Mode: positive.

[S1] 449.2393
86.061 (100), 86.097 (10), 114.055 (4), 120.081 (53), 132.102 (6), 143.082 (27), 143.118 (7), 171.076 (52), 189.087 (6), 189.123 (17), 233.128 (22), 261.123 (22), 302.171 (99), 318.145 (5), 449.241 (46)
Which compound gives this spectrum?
C22H33N4O6+; most likely C22H32N4O6 as [M+H]+. No structure assigned. Likely class: Carboxylic acids and derivatives. Estimated probability 1.00. Retention 194 s.
Annotated peaks: 86.061 = C4H8NO+; 86.097 = C5H12N+; 114.055 = C5H8NO2+; 120.081 = C8H10N+; 132.102 = C6H14NO2+; 143.082 = C6H11N2O2+; 143.118 = C7H15N2O+; 171.076 = C7H11N2O3+; 189.087 = C7H13N2O4+; 189.123 = C8H17N2O3+; 233.128 = C13H17N2O2+; 261.123 = C14H17N2O3+; 302.171 = C13H24N3O5+; 318.145 = C16H20N3O4+; 449.241 = C22H33N4O6+ (precursor)

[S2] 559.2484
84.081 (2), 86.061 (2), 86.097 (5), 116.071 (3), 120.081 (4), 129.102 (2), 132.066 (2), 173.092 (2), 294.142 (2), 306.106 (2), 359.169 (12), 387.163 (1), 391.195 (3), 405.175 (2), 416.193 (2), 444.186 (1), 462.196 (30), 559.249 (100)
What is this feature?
C24H36N6NaO8+; most likely C24H36N6O8 as [M+Na]+. No structure assigned. This ion alone may not settle the call. Estimated probability 0.90. Retention 180 s.
Annotated peaks: 84.081 = C5H10N+; 86.061 = C4H8NO+; 86.097 = C5H12N+; 116.071 = C5H10NO2+; 120.081 = C8H10N+; 129.102 = C6H13N2O+; 132.066 = C5H10NO3+; 173.092 = C7H13N2O3+; 306.106 = C12H17N3NaO5+; 444.186 = C19H27N5NaO6+; 462.196 = C19H29N5NaO7+ (C5H7NO lost); 559.249 = C24H36N6NaO8+ (precursor)

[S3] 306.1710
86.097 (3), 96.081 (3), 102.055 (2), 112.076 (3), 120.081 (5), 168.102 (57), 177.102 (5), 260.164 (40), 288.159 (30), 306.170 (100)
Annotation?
C17H24NO4+; most likely C17H23NO4 as [M+H]+. No structure assigned. Estimated probability 0.91. Retention 211 s.
Annotated peaks: 86.097 = C5H12N+; 96.081 = C6H10N+; 102.055 = C4H8NO2+; 112.076 = C6H10NO+; 120.081 = C8H10N+; 168.102 = C9H14NO2+; 260.164 = C16H22NO2+ (CH2O2 lost); 288.159 = C17H22NO3+ (H2O lost); 306.170 = C17H24NO4+ (precursor)

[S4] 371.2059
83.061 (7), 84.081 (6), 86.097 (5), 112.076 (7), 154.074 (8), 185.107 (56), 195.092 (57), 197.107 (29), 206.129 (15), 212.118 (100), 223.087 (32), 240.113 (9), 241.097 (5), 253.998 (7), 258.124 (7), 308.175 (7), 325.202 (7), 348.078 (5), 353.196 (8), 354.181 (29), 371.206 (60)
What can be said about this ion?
C20H27N4O3+; most likely C20H26N4O3 as [M+H]+. No structure assigned. Likely class: Carboxylic acids and derivatives. Estimated probability 0.92. Retention 189 s.
Annotated peaks: 83.061 = C4H7N2+; 84.081 = C5H10N+; 86.097 = C5H12N+; 112.076 = C6H10NO+; 185.107 = C12H13N2+; 195.092 = C13H11N2+; 197.107 = C13H13N2+; 206.129 = C11H16N3O+; 212.118 = C13H14N3+; 223.087 = C14H11N2O+; 240.113 = C14H14N3O+; 241.097 = C14H13N2O2+; 258.124 = C14H16N3O2+; 308.175 = C19H22N3O+ (CH5NO2 lost); 325.202 = C19H25N4O+ (CH2O2 lost); 353.196 = C20H25N4O2+ (H2O lost); 354.181 = C20H24N3O3+ (NH3 lost); 371.206 = C20H27N4O3+ (precursor)

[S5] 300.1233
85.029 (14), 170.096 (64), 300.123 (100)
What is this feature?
Ion formula C17H18NO4+; adduct and structure open. Estimated probability 0.99. Retention 189 s.
Chance of each structure for C17H17NO4 [M+H]+: 0.10 2-(N-phenylanilino)pentanedioic acid, O=C(O)CCC(C(=O)O)N(c1ccccc1)c1ccccc1; 0.90 not listed
Annotated peaks: 85.029 = C4H5O2+; 170.096 = C12H12N+; 300.123 = C17H18NO4+ (precursor)

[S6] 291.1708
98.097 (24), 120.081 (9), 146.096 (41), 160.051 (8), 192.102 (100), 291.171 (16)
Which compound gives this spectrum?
C16H23N2O3+; most likely C16H22N2O3 as [M+H]+. No structure assigned. Estimated probability 0.89. Retention 198 s.
Annotated peaks: 98.097 = C6H12N+; 120.081 = C8H10N+; 146.096 = C10H12N+; 192.102 = C11H14NO2+ (C5H9NO lost); 291.171 = C16H23N2O3+ (precursor)

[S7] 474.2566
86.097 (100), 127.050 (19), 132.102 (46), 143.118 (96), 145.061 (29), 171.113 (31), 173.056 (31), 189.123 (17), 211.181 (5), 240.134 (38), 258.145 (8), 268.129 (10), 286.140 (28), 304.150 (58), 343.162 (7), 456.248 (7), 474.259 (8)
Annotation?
C20H36N5O8+; most likely C20H35N5O8 as [M+H]+. No structure assigned. Estimated probability 0.99. Retention 179 s.
Annotated peaks: 86.097 = C5H12N+; 127.050 = C5H7N2O2+; 132.102 = C6H14NO2+; 143.118 = C7H15N2O+; 145.061 = C5H9N2O3+; 171.113 = C8H15N2O2+; 173.056 = C6H9N2O4+; 189.123 = C8H17N2O3+; 211.181 = C12H23N2O+; 240.134 = C11H18N3O3+; 258.145 = C11H20N3O4+; 268.129 = C12H18N3O4+; 286.140 = C12H20N3O5+; 304.150 = C12H22N3O6+; 343.162 = C14H23N4O6+; 474.259 = C20H36N5O8+ (precursor)

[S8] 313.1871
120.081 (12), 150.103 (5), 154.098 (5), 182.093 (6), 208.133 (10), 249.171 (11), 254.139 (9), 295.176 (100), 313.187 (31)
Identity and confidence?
C14H25N4O4+; most likely C14H24N4O4 as [M+H]+. No structure assigned. Estimated probability 0.80. Retention 186 s.
Annotated peaks: 120.081 = C8H10N+; 150.103 = C8H12N3+; 154.098 = C7H12N3O+; 182.093 = C8H12N3O2+; 208.133 = C12H18NO2+; 249.171 = C13H21N4O+ (CH2O2 + H2O lost); 254.139 = C13H20NO4+ (CH5N3 lost); 295.176 = C14H23N4O3+ (H2O lost); 313.187 = C14H25N4O4+ (precursor)

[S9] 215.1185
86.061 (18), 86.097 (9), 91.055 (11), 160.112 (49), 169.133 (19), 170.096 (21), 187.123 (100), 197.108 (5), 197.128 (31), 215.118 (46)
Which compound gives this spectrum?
Ion formula C13H15N2O+; adduct and structure open. Estimated probability 0.97. Retention 213 s.
Annotated peaks: 86.061 = C4H8NO+; 91.055 = C7H7+; 160.112 = C11H14N+ (C2HNO lost); 170.096 = C12H12N+ (CH3NO lost); 187.123 = C12H15N2+ (CO lost); 197.108 = C13H13N2+ (H2O lost); 215.118 = C13H15N2O+ (precursor)

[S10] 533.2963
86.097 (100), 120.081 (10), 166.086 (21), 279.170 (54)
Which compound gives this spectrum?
Ion formula C27H41N4O7+; adduct and structure open. Estimated probability 0.91. Retention 211 s.
Annotated peaks: 86.097 = C5H12N+; 120.081 = C8H10N+; 166.086 = C9H12NO2+; 279.170 = C15H23N2O3+

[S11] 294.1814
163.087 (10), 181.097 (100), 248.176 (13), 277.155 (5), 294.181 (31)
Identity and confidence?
Ion formula C15H24N3O3+; adduct and structure open. Likely class: Carboxylic acids and derivatives. Estimated probability 0.98. Retention 184 s.
Annotated peaks: 163.087 = C9H11N2O+; 181.097 = C9H13N2O2+; 248.176 = C14H22N3O+ (CH2O2 lost); 277.155 = C15H21N2O3+ (NH3 lost); 294.181 = C15H24N3O3+ (precursor)

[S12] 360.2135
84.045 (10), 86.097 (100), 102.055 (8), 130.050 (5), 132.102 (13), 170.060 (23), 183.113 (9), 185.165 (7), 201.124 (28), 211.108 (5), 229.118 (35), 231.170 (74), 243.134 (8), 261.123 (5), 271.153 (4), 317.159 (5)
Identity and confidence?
Tentative composition C16H30N3O6+. This ion alone may not settle the call. Estimated probability 0.59. Retention 206 s.
Annotated peaks: 84.045 = C4H6NO+; 86.097 = C5H12N+; 102.055 = C4H8NO2+; 130.050 = C5H8NO3+; 132.102 = C6H14NO2+; 170.060 = C11H8NO+; 183.113 = C9H15N2O2+; 185.165 = C10H21N2O+; 201.124 = C9H17N2O3+; 211.108 = C10H15N2O3+; 229.118 = C10H17N2O4+; 231.170 = C11H23N2O3+; 243.134 = C11H19N2O4+; 261.123 = C14H17N2O3+ (C2H13NO3 lost)

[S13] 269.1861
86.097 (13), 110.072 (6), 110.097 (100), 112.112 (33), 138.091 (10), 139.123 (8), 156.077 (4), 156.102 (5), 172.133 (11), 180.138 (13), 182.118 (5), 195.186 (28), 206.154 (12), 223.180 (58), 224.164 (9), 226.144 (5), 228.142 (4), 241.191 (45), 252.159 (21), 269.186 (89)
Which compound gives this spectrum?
Ion formula C14H25N2O3+; adduct and structure open. Likely class: Carboxylic acids and derivatives. Estimated probability 0.98. Retention 180 s.
Annotated peaks: 86.097 = C5H12N+; 110.097 = C7H12N+; 112.112 = C7H14N+; 138.091 = C8H12NO+; 139.123 = C8H15N2+; 156.102 = C8H14NO2+; 172.133 = C9H18NO2+ (C5H7NO lost); 180.138 = C11H18NO+ (C3H7NO2 lost); 182.118 = C10H16NO2+ (C4H9NO lost); 195.186 = C12H23N2+ (C2H2O3 lost); 206.154 = C13H20NO+ (CH5NO2 lost); 223.180 = C13H23N2O+ (CH2O2 lost); 224.164 = C13H22NO2+ (CH3NO lost); 226.144 = C12H20NO3+ (C2H5N lost); 241.191 = C13H25N2O2+ (CO lost); 252.159 = C14H22NO3+ (NH3 lost); 269.186 = C14H25N2O3+ (precursor)

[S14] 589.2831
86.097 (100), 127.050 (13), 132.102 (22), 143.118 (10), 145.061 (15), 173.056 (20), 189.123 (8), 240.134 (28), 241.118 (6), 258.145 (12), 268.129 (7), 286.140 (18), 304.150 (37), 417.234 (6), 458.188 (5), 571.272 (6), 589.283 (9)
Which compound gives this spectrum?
C24H41N6O11+; most likely C24H40N6O11 as [M+H]+. No structure assigned. Estimated probability 0.96. Retention 202 s.
Annotated peaks: 86.097 = C5H12N+; 127.050 = C5H7N2O2+; 132.102 = C6H14NO2+; 143.118 = C7H15N2O+; 145.061 = C5H9N2O3+; 173.056 = C6H9N2O4+; 189.123 = C8H17N2O3+; 240.134 = C11H18N3O3+; 241.118 = C11H17N2O4+; 258.145 = C11H20N3O4+; 268.129 = C12H18N3O4+; 286.140 = C12H20N3O5+; 304.150 = C12H22N3O6+; 458.188 = C18H28N5O9+; 571.272 = C24H39N6O10+ (H2O lost); 589.283 = C24H41N6O11+ (precursor)

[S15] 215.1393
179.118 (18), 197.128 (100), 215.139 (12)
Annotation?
[M+H]+ of Dethiobiotin (C10H18N2O3); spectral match. CC1NC(=O)NC1CCCCCC(=O)O. Compound class: Lipids and lipid-like molecules / Fatty Acyls. Retention 206 s.
Annotated peaks: 179.118 = C10H15N2O+ (2 H2O lost); 197.128 = C10H17N2O2+ (H2O lost); 215.139 = C10H19N2O3+ (precursor)

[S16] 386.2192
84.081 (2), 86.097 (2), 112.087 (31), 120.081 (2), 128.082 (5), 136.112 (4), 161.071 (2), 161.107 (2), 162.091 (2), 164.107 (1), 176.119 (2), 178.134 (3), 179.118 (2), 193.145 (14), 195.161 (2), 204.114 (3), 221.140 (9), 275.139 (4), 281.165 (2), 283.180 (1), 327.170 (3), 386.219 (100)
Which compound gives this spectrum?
C20H28N5O3+; most likely C20H27N5O3 as [M+H]+. No structure assigned. Estimated probability 0.75. Retention 218 s.
Annotated peaks: 84.081 = C5H10N+; 86.097 = C5H12N+; 112.087 = C5H10N3+; 120.081 = C8H10N+; 128.082 = C5H10N3O+; 136.112 = C9H14N+; 161.071 = C9H9N2O+; 161.107 = C10H13N2+; 162.091 = C10H12NO+; 164.107 = C10H14NO+; 176.119 = C10H14N3+; 178.134 = C10H16N3+; 179.118 = C10H15N2O+; 193.145 = C10H17N4+; 195.161 = C10H19N4+; 204.114 = C11H14N3O+; 275.139 = C15H19N2O3+; 281.165 = C18H21N2O+; 283.180 = C18H23N2O+; 327.170 = C19H23N2O3+ (CH5N3 lost); 386.219 = C20H28N5O3+ (precursor)

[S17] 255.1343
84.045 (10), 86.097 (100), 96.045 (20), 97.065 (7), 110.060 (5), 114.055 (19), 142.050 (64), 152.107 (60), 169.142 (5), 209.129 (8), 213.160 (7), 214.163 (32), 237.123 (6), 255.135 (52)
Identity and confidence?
Ion formula C12H19N2O4+; adduct and structure open. Likely class: Carboxylic acids and derivatives. Estimated probability 0.99. Retention 209 s.
Annotated peaks: 84.045 = C4H6NO+; 86.097 = C5H12N+; 96.045 = C5H6NO+; 97.065 = C6H9O+; 110.060 = C6H8NO+; 114.055 = C5H8NO2+; 142.050 = C6H8NO3+; 152.107 = C9H14NO+; 209.129 = C11H17N2O2+ (CH2O2 lost); 237.123 = C12H17N2O3+ (H2O lost); 255.135 = C12H19N2O4+ (precursor)

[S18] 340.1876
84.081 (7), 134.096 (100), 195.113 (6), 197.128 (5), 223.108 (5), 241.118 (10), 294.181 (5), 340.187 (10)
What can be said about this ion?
Formula only (level 4): C16H25N3O5, [M+H]+. Retention 200 s.
Annotated peaks: 84.081 = C5H10N+; 134.096 = C9H12N+; 195.113 = C10H15N2O2+; 197.128 = C10H17N2O2+; 223.108 = C11H15N2O3+; 241.118 = C11H17N2O4+ (C5H9NO lost); 294.181 = C15H24N3O3+ (CH2O2 lost); 340.187 = C16H26N3O5+ (precursor)

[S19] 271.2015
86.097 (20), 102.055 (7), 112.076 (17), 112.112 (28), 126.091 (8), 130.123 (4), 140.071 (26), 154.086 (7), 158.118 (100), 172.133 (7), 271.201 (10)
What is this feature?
C14H27N2O3+; most likely C14H26N2O3 as [M+H]+. No structure assigned. Likely class: Carboxylic acids and derivatives. Estimated probability 0.98. Retention 208 s.
Chance of each structure for C14H26N2O3 [M+H]+: 0.43 CC(C)CC(NC(C)C(=O)NC1CCCC1)C(=O)O; 0.07 CC(C)CC(NC(C)C(=O)N1CCCCC1)C(=O)O; 0.50 not listed
Annotated peaks: 86.097 = C5H12N+; 102.055 = C4H8NO2+; 112.076 = C6H10NO+; 112.112 = C7H14N+; 126.091 = C7H12NO+; 130.123 = C7H16NO+; 140.071 = C7H10NO2+; 154.086 = C8H12NO2+; 158.118 = C8H16NO2+; 172.133 = C9H18NO2+ (C5H9NO lost); 271.201 = C14H27N2O3+ (precursor)

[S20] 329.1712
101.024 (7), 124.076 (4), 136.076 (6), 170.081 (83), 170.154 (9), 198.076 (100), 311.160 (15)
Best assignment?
C15H25N2O6+; most likely C15H24N2O6 as [M+H]+. No structure assigned. Estimated probability 0.99. Retention 220 s.
Chance of each structure for C15H24N2O6 [M+H]+: 0.14 CCC(C)C(NC(=O)C1CCCN1C(=O)CCC(=O)O)C(=O)O (in silico); 0.06 CC(C)CC(NC(=O)C1CCCN1C(=O)CCC(=O)O)C(=O)O (in silico); 0.80 not listed
Annotated peaks: 101.024 = C4H5O3+; 124.076 = C7H10NO+; 136.076 = C8H10NO+; 170.081 = C8H12NO3+; 170.154 = C10H20NO+; 198.076 = C9H12NO4+; 311.160 = C15H23N2O5+ (H2O lost)

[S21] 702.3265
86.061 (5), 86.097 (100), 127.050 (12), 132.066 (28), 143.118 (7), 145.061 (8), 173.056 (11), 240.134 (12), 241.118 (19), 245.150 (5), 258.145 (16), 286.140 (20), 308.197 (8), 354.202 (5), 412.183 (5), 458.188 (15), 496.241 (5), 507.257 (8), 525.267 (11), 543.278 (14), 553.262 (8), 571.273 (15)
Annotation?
C29H48N7O13+; most likely C29H47N7O13 as [M+H]+. No structure assigned. Likely class: Carboxylic acids and derivatives. Estimated probability 0.97. Retention 194 s.
Annotated peaks: 86.061 = C4H8NO+; 86.097 = C5H12N+; 127.050 = C5H7N2O2+; 132.066 = C5H10NO3+; 143.118 = C7H15N2O+; 145.061 = C5H9N2O3+; 173.056 = C6H9N2O4+; 240.134 = C11H18N3O3+; 241.118 = C11H17N2O4+; 245.150 = C11H21N2O4+; 258.145 = C11H20N3O4+; 286.140 = C12H20N3O5+; 308.197 = C16H26N3O3+

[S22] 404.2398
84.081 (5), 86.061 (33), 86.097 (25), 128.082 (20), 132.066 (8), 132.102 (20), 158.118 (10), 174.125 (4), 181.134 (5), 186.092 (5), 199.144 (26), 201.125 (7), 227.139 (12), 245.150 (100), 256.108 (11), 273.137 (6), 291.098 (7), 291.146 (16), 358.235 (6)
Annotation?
C18H34N3O7+; most likely C18H33N3O7 as [M+H]+. No structure assigned. Estimated probability 0.94. Retention 208 s.
Annotated peaks: 84.081 = C5H10N+; 86.061 = C4H8NO+; 86.097 = C5H12N+; 128.082 = C5H10N3O+; 132.066 = C5H10NO3+; 132.102 = C6H14NO2+; 158.118 = C8H16NO2+; 174.125 = C7H16N3O2+; 181.134 = C10H17N2O+; 186.092 = C12H12NO+; 199.144 = C10H19N2O2+; 227.139 = C11H19N2O3+; 245.150 = C11H21N2O4+; 291.146 = C16H21NO4+•; 358.235 = C17H32N3O5+ (CH2O2 lost)

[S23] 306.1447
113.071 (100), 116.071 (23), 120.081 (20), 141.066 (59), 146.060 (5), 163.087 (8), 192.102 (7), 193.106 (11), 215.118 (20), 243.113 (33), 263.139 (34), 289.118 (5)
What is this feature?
C15H20N3O4+; most likely C15H19N3O4 as [M+H]+. No structure assigned. Likely class: Carboxylic acids and derivatives. Estimated probability 0.93. Retention 219 s.
Chance of each structure for C15H19N3O4 [M+H]+: 0.05 NC(=O)N1CCCC1C(=O)NC(Cc1ccccc1)C(=O)O (in silico); 0.05 NC(=O)NC(Cc1ccccc1)C(=O)N1CCCC1C(=O)O (in silico); 0.90 not listed
Annotated peaks: 113.071 = C5H9N2O+; 116.071 = C5H10NO2+; 120.081 = C8H10N+; 141.066 = C6H9N2O2+; 146.060 = C9H8NO+; 163.087 = C9H11N2O+; 192.102 = C11H14NO2+; 215.118 = C13H15N2O+ (C2H5NO3 lost); 243.113 = C14H15N2O2+ (CH5NO2 lost); 263.139 = C14H19N2O3+ (HNCO lost); 289.118 = C15H17N2O4+ (NH3 lost)

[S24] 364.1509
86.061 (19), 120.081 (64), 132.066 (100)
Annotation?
C17H22N3O6+; most likely C17H21N3O6 as [M+H]+. No structure assigned. Likely class: Carboxylic acids and derivatives. Estimated probability 0.94. Retention 182 s.
Chance of each structure for C17H21N3O6 [M+H]+: 0.14 O=CNCC(=O)NC(Cc1ccccc1)C(=O)N1CC(O)CC1C(=O)O (in silico); 0.03 O=CNC(Cc1ccccc1)C(=O)NCC(=O)N1CC(O)CC1C(=O)O (in silico); 0.83 not listed
Annotated peaks: 86.061 = C4H8NO+; 120.081 = C8H10N+; 132.066 = C5H10NO3+

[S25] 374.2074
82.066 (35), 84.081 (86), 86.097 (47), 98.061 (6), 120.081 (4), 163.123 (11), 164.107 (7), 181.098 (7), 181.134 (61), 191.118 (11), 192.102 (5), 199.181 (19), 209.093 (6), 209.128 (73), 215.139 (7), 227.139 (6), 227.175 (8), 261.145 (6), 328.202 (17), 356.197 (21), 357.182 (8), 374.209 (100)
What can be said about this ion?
C20H28N3O4+; most likely C20H27N3O4 as [M+H]+. No structure assigned. Likely class: Carboxylic acids and derivatives. Estimated probability 0.84. Retention 192 s.
Chance of each structure for C20H27N3O4 [M+H]+: 0.15 C#CCCC(=O)NCCCCC(N)C(=O)NC(Cc1ccccc1)C(=O)O (in silico); 0.03 O=C(NC(Cc1ccccc1)C(=O)O)C1CCN(C(=O)C2CCCN2)CC1; 0.82 not listed
Annotated peaks: 82.066 = C5H8N+; 84.081 = C5H10N+; 86.097 = C5H12N+; 98.061 = C5H8NO+; 120.081 = C8H10N+; 163.123 = C10H15N2+; 164.107 = C10H14NO+; 181.098 = C9H13N2O2+; 181.134 = C10H17N2O+; 191.118 = C11H15N2O+; 192.102 = C11H14NO2+; 199.181 = C11H23N2O+; 209.093 = C10H13N2O3+; 209.128 = C11H17N2O2+; 215.139 = C10H19N2O3+; 227.139 = C11H19N2O3+; 227.175 = C12H23N2O2+; 328.202 = C19H26N3O2+ (CH2O2 lost); 356.197 = C20H26N3O3+ (H2O lost); 357.182 = C20H25N2O4+ (NH3 lost); 374.209 = C20H28N3O4+ (precursor)

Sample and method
Organism or sample type: Alteromonas
Acquired on: Q Exactive
Genotype: wild type
Medium: iron-supplemented medium
Extract: PPL SPE, not acidified
Method: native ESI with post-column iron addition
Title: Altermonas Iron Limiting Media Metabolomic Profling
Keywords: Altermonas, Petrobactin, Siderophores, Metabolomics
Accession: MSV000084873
